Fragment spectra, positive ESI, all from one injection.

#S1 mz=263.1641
81.0705 : 125 "C6H9+"
95.0860 : 126 "C7H11+"
105.0703 : 133 "C8H9+"
107.0860 : 163 "C8H11+"
119.0859 : 183 "C9H11+"
121.1013 : 132
133.1013 : 146
135.0806 : 103 "C9H11O+"
143.0856 : 120 "C11H11+"
145.1012 : 140
147.0804 : 152 "C10H11O+"
147.1170 : 113 "C11H15+"
157.1012 : 162 "C12H13+"
159.1168 : 145 "C12H15+"
161.0961 : 173 "C11H13O+"
171.1170 : 103 "C13H15+ (C3H8O3 lost)"
175.1116 : 145 "C12H15O+ (C4H8O2 lost)"
185.1328 : 151 "C14H17+ (C2H6O3 lost)"
189.0911 : 129 "C12H13O2+ (C4H10O lost)"
189.1274 : 110 "C13H17O+ (C3H6O2 lost)"
199.1481 : 114 "C15H19+ (CH2O2 + H2O lost)"
203.1067 : 191 "C13H15O2+ (C3H8O lost)"
203.1433 : 202 "C14H19O+ (C2H4O2 lost)"
217.1231 : 138
217.1585 : 158 "C15H21O+ (CH2O2 lost)"
245.1176 : 180
245.1542 : 413 "C16H21O2+ (H2O lost)"
263.1646 : 1000 "C16H23O3+ precursor"
What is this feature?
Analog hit: Damsin | C=C1C(=O)OC2C1CCC(C)C1CCC(=O)C12C | [M+H]+ | delta +14.0157 | +CH2. (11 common, 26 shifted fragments) That gives C16H22O3 ([M+H]+). Suggests one more CH2 (methylated form or homolog). The link is tentative. Retention 8.5 min.

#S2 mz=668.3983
87.0446 : 38
89.0603 : 463 "C4H9O2+"
98.9846 : 59
105.0708 : 38
107.0860 : 44 "C8H11+"
117.0914 : 36
119.0859 : 35
123.0809 : 35
125.0001 : 1000
133.0862 : 193
169.0263 : 375
177.1124 : 56 "C8H17O4+"
213.0520 : 61
257.0782 : 75
301.1056 : 41
539.2454 : 69
614.9307 : 34
651.3718 : 443 "C33H56NaO11+ (NH3 lost)"
Annotation?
Ion C33H59NNaO11+; neutral C33H59NO11, RDBE 5; structure open. Retention 8.5 min.

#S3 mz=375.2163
81.0704 : 251 "C6H9+"
93.0703 : 262 "C7H9+"
95.0497 : 165 "C6H7O+"
95.0859 : 276 "C7H11+"
97.0653 : 174 "C6H9O+"
105.0706 : 239 "C8H9+"
107.0859 : 367 "C8H11+"
109.0652 : 218 "C7H9O+"
109.1017 : 233 "C8H13+"
119.0860 : 266 "C9H11+"
121.1014 : 207
133.1013 : 318
135.0806 : 240 "C9H11O+"
145.1010 : 253
147.1173 : 172 "C11H15+"
149.0962 : 216 "C10H13O+"
157.1008 : 226 "C12H13+"
161.0959 : 221 "C11H13O+"
175.1124 : 178 "C12H15O+"
185.1318 : 186
283.1699 : 166 "C19H23O2+ (C3H8O3 lost)"
311.2008 : 312 "C21H27O2+ (CH2O2 + H2O lost)"
329.2125 : 169 "C21H29O3+ (CH2O2 lost)"
339.1958 : 260 "C22H27O3+ (2 H2O lost)"
357.1695 : 214
357.2062 : 424 "C22H29O4+ (H2O lost)"
357.2432 : 195
375.2155 : 1000 "C22H31O5+ precursor"
Best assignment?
Composition C22H31O5+; not identified further. (p = 0.99). Retention 8.5 min.

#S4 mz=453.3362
81.0705 : 427 "C6H9+"
83.0497 : 521 "C5H7O+"
93.0703 : 402 "C7H9+"
95.0860 : 549 "C7H11+"
105.0702 : 540 "C8H9+"
107.0858 : 523 "C8H11+"
109.1015 : 571 "C8H13+"
119.0857 : 629 "C9H11+"
121.1014 : 549
123.1171 : 227 "C9H15+"
133.1013 : 555
135.1171 : 304 "C10H15+"
145.1012 : 604
147.1169 : 546 "C11H15+"
159.1168 : 706 "C12H15+"
161.1325 : 773 "C12H17+"
163.1484 : 238 "C12H19+"
173.1324 : 364 "C13H17+"
175.1480 : 361 "C13H19+"
177.1636 : 382 "C13H21+"
187.1482 : 784 "C14H19+"
189.1638 : 814 "C14H21+"
201.1638 : 1000 "C15H21+"
203.1791 : 403 "C15H23+"
213.1639 : 279 "C16H21+"
215.1794 : 503 "C16H23+"
261.1851 : 250 "C17H25O2+"
407.3333 : 281
Best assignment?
Composition C30H45O3+; not identified further. (p = 1.00). Retention 8.6 min.

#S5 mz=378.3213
79.0550 : 19 "C6H7+"
81.0706 : 20 "C6H9+"
86.0606 : 26 "C4H8NO+"
88.0761 : 31 "C4H10NO+"
89.0602 : 25
93.0704 : 43 "C7H9+"
95.0860 : 26 "C7H11+"
97.0653 : 21 "C6H9O+"
100.0762 : 22 "C5H10NO+"
105.0703 : 22 "C8H9+"
107.0859 : 25 "C8H11+"
109.1015 : 25 "C8H13+"
115.0757 : 51 "C6H11O2+"
121.1016 : 61
132.1021 : 89 "C6H14NO2+"
133.1013 : 22
187.1486 : 21 "C14H19+"
188.1520 : 22
210.1342 : 27 "C8H20NO5+"
242.2479 : 113 "C15H32NO+"
286.2741 : 338 "C17H36NO2+ (C3H8O3 lost)"
314.2194 : 19
330.2997 : 42
343.1531 : 20
343.1919 : 31
361.1627 : 19
361.2014 : 27
378.3216 : 1000 "C20H44NO5+ precursor"
Identity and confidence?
Tentative composition C20H44NO5+. (p = 0.83). Retention 8.8 min.

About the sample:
Source given for the study: environmental samples
MS platform: Q Exactive
Preparation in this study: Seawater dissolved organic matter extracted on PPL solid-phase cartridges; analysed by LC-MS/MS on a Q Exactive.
This injection: setting: coastal survey (MBHUI); material: seawater dissolved organic matter (PPL extract); extract: PPL solid phase extraction
Project: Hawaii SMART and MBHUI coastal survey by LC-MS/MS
Tags: DOM, Hawaii, Non-targeted LC-MS/MS
